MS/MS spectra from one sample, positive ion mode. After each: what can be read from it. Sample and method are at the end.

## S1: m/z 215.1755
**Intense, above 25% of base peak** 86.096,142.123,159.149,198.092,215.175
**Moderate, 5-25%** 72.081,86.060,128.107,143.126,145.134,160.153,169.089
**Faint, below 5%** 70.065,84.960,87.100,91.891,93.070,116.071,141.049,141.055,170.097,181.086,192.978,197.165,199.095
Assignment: Level 3: related to the [M+H]+ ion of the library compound, CCC(=O)NCCCCCNC(C)=O, with +CH2 (+14.0157 Da). (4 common, 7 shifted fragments) Likely C11H22N2O2, observed as [M+H]+. The formula is firmer than the structure. It comes off at 132 s.
Assigned peaks: 215.175 C11H23N2O2+ (precursor); 197.165 C11H21N2O+; 159.149 C8H19N2O+; 145.134 C7H17N2O+; 142.123 C8H16NO+; 128.107 C7H14NO+; 116.071 C5H10NO2+; 86.096 C5H12N+; 86.060 C4H8NO+; 72.081 C4H10N+; 70.065 C4H8N+

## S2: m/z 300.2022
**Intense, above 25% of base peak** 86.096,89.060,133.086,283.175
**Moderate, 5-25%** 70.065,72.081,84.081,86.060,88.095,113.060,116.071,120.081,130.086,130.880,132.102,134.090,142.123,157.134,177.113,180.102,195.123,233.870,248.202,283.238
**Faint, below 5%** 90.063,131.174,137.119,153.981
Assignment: Ion formula C12H30NO7+; adduct and structure open. Likely class: Organooxygen compounds. Estimated probability 1.00. It comes off at 133 s.
Assigned peaks: 283.175 C12H27O7+; 195.123 C8H19O5+; 133.086 C6H13O3+; 113.060 C6H9O2+; 89.060 C4H9O2+

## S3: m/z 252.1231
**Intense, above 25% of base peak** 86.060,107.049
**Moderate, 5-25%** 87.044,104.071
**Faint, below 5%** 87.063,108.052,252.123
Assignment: Likely formula C13H17NO4 ([M+H]+, ion C13H18NO4+). Likely class: Carboxylic acids and derivatives. Estimated probability 0.98. It comes off at 134 s.
Chance of each structure for C13H17NO4 [M+H]+: O=C(O)CCCNC(=O)CCc1ccc(O)cc1 (in silico) 0.21; not listed 0.79
Assigned peaks: 252.123 C13H18NO4+ (precursor); 107.049 C7H7O+; 104.071 C4H10NO2+; 87.044 C4H7O2+; 86.060 C4H8NO+

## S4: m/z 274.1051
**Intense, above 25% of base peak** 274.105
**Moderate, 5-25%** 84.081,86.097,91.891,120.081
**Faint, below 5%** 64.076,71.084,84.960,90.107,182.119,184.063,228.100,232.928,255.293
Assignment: Likely formula C13H17NO4 ([M+Na]+, ion C13H17NNaO4+). Likely class: Carboxylic acids and derivatives. This ion alone may not settle the call. Estimated probability 0.91. It comes off at 135 s.
Assigned peaks: 274.105 C13H17NNaO4+ (precursor); 228.100 C12H15NNaO2+; 182.119 C10H16NO2+; 120.081 C8H10N+; 86.097 C5H12N+; 84.081 C5H10N+

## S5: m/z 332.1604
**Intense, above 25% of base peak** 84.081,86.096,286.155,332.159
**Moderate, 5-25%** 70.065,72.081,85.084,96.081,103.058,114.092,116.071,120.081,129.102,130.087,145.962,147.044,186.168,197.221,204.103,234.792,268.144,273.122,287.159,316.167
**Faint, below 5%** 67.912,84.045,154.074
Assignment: Tentative composition C17H22N3O4+. This ion alone may not settle the call. Estimated probability 0.66. It comes off at 136 s.
Assigned peaks: 332.159 C17H22N3O4+ (precursor); 286.155 C16H20N3O2+; 268.144 C16H18N3O+; 204.103 C12H14NO2+; 147.044 C9H7O2+; 130.087 C6H12NO2+; 129.102 C6H13N2O+; 120.081 C8H10N+; 116.071 C5H10NO2+; 114.092 C6H12NO+; 96.081 C6H10N+; 86.096 C5H12N+; 84.081 C5H10N+; 84.045 C4H6NO+; 72.081 C4H10N+; 70.065 C4H8N+

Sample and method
Sample origin: Homo sapiens
MS platform: Q Exactive
Preparation in this study: Stool extracts analysed by LC-MS/MS on a Q Exactive with data-dependent acquisition.
Study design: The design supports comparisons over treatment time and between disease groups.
Run details: clinical group: ulcerative colitis; time: week 6; material: feces
Study: Untargeted Metabolomics Samples UCSD
